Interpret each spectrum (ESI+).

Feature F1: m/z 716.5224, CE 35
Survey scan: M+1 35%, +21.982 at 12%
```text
moz = 67.055, y = 67, annotation = C5H7+
moz = 69.070, y = 82, annotation = C5H9+
moz = 81.070, y = 77, annotation = C6H9+
moz = 83.086, y = 73, annotation = C6H11+
moz = 95.086, y = 96, annotation = C7H11+
moz = 97.102, y = 66, annotation = C7H13+
moz = 121.102, y = 46, annotation = C9H13+
moz = 135.117, y = 53, annotation = C10H15+
moz = 575.506, y = 999, annotation = C37H67O4+
```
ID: Fragments are those of a phosphatidylethanolamine. Mass fits PE 34:2, C39H74NO8P, as [M+H]+. It comes off at 9.1 min.

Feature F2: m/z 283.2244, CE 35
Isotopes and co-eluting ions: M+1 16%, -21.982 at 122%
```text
moz = 57.070, y = 34, annotation = C4H9+
moz = 67.054, y = 24, annotation = C5H7+
moz = 69.070, y = 22, annotation = C5H9+
moz = 71.084, y = 19
moz = 71.086, y = 40, annotation = C5H11+
moz = 80.948, y = 30
moz = 81.070, y = 37, annotation = C6H9+
moz = 83.086, y = 21, annotation = C6H11+
moz = 127.055, y = 20
moz = 283.225, y = 999, annotation = precursor
```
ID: C15H32NaO3+; most likely C15H32O3 as [M+Na]+. No structure assigned. Class: Organooxygen compounds. Another ion of the same compound would help confirm this. It comes off at 9.1 min.

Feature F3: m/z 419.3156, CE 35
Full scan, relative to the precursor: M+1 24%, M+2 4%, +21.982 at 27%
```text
moz = 57.070, y = 281, annotation = C4H9+
moz = 71.086, y = 589, annotation = C5H11+
moz = 85.102, y = 320, annotation = C6H13+
moz = 119.050, y = 173, annotation = C8H7O+
moz = 149.024, y = 999, annotation = C8H5O3+
moz = 167.034, y = 65, annotation = C8H7O4+
```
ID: Ion C26H43O4+; neutral C26H42O4, RDBE 6; structure open. It comes off at 9.1 min.

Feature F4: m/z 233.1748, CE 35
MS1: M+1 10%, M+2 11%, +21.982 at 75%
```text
moz = 57.034, y = 999, annotation = C3H5O+
moz = 59.050, y = 395, annotation = C3H7O+
moz = 72.045, y = 88
moz = 73.065, y = 45, annotation = C4H9O+
moz = 81.070, y = 67, annotation = C6H9+
moz = 99.081, y = 61, annotation = C6H11O+
moz = 141.066, y = 40
moz = 159.118, y = 65
moz = 189.064, y = 44
```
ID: The ion is C12H25O4+. It comes off at 9.1 min.
Possible structures (probability): C=CCOCC(C)OCC(C)OCC(C)O as [M+H]+ (0.05); Tetrapropylene glycol, CC(O)COC(C)COC(C)COC(C)CO as [M+H-H2O]+ (0.05); other (0.90)

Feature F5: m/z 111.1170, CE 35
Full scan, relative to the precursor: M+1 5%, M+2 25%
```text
moz = 55.054, y = 373, annotation = C4H7+
moz = 69.070, y = 999, annotation = C5H9+
moz = 79.021, y = 358
```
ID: The ion is C8H15+. It comes off at 9.1 min.

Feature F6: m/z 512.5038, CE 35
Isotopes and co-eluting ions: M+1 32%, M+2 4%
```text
moz = 57.070, y = 62, annotation = C4H9+
moz = 80.948, y = 33
moz = 88.076, y = 100, annotation = C4H10NO+
moz = 102.091, y = 64, annotation = C5H12NO+
moz = 256.264, y = 524, annotation = C16H34NO+
moz = 270.119, y = 30
moz = 283.264, y = 463, annotation = C18H35O2+
moz = 415.110, y = 31
moz = 435.701, y = 34
moz = 512.505, y = 999, annotation = precursor
```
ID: The ion is C32H66NO3+. It comes off at 9.1 min.

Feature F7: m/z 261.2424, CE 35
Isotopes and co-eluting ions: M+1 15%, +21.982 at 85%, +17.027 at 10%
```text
moz = 57.070, y = 331, annotation = C4H9+
moz = 59.050, y = 999, annotation = C3H7O+
moz = 71.086, y = 269, annotation = C5H11+
moz = 85.102, y = 208, annotation = C6H13+
moz = 103.076, y = 322, annotation = C5H11O2+
```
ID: C15H33O3+; most likely C15H32O3 as [M+H]+. No structure assigned. Class: Organooxygen compounds. It comes off at 9.1 min.
Possible structures for C15H32O3 [M+H]+ (probability): 1-[2-(2-methoxyethoxy)ethoxy]decane, CCCCCCCCCCOCCOCCOC (0.45); other (0.55)

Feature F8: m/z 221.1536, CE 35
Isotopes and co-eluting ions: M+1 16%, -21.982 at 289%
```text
moz = 57.070, y = 774, annotation = C4H9+
moz = 81.070, y = 607, annotation = C6H9+
moz = 91.055, y = 459, annotation = C7H7+
moz = 105.070, y = 681, annotation = C8H9+
moz = 109.102, y = 999, annotation = C8H13+
moz = 111.081, y = 770, annotation = C7H11O+
moz = 121.102, y = 511, annotation = C9H13+
moz = 133.101, y = 556, annotation = C10H13+
moz = 193.159, y = 465, annotation = C13H21O+
moz = 221.154, y = 677, annotation = precursor
```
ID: The ion is C14H21O2+. It comes off at 9.1 min.

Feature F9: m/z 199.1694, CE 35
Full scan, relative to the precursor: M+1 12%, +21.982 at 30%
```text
moz = 55.055, y = 158, annotation = C4H7+
moz = 58.943, y = 65
moz = 69.070, y = 999, annotation = C5H9+
moz = 74.097, y = 93
moz = 76.953, y = 73
moz = 83.086, y = 60, annotation = C6H11+
moz = 104.949, y = 179
moz = 106.964, y = 156
moz = 111.117, y = 356, annotation = C8H15+
moz = 152.970, y = 60
```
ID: The ion is C12H23O2+. It comes off at 9.1 min.

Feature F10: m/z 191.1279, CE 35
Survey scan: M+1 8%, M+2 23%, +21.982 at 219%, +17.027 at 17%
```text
moz = 57.070, y = 68, annotation = C4H9+
moz = 59.049, y = 83, annotation = C3H7O+
moz = 73.029, y = 999, annotation = C3H5O2+
moz = 145.102, y = 75
moz = 173.097, y = 90
```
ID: C9H19O4+; most likely C9H18O4 as [M+H]+. No structure assigned. Class: Carboxylic acids and derivatives. It comes off at 9.1 min.
Possible structures for C9H18O4 [M+H]+ (probability): 2-(2-butoxyethoxy)ethyl formate, CCCCOCCOCCOC=O (0.26); other (0.74)

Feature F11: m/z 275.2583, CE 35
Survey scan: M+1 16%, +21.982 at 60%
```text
moz = 57.070, y = 266, annotation = C4H9+
moz = 59.049, y = 999, annotation = C3H7O+
moz = 69.070, y = 45, annotation = C5H9+
moz = 71.086, y = 625, annotation = C5H11+
moz = 85.102, y = 544, annotation = C6H13+
moz = 117.091, y = 64, annotation = C6H13O2+
```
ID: C16H35O3+; most likely C16H34O3 as [M+H]+. No structure assigned. It comes off at 9.1 min.
Possible structures for C16H34O3 [M+H]+ (probability): 1-(1-decoxypropan-2-yloxy)propan-2-ol, CCCCCCCCCCOCC(C)OCC(C)O (0.11); CC(C)CCCC(C)CCOCC(C)OCC(C)O (in silico) (0.08); other (0.81)

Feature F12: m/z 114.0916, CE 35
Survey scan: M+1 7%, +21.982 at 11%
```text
moz = 55.018, y = 20, annotation = C3H3O+
moz = 55.055, y = 52, annotation = C4H7+
moz = 67.055, y = 17, annotation = C5H7+
moz = 68.050, y = 17, annotation = C4H6N+
moz = 69.070, y = 122, annotation = C5H9+
moz = 79.055, y = 143, annotation = C6H7+
moz = 95.049, y = 13
moz = 96.081, y = 77, annotation = C6H10N+
moz = 97.065, y = 20, annotation = C6H9O+
moz = 114.092, y = 999, annotation = precursor
```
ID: The ion is C6H12NO+. It comes off at 9.1 min.

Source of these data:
Organism or sample type: Vibrio cholerae
Mass spectrometer: Thermo Fusion Orbitrap
Material: bacterial cells
Method: rp pos
Strain: N16961 background
Sample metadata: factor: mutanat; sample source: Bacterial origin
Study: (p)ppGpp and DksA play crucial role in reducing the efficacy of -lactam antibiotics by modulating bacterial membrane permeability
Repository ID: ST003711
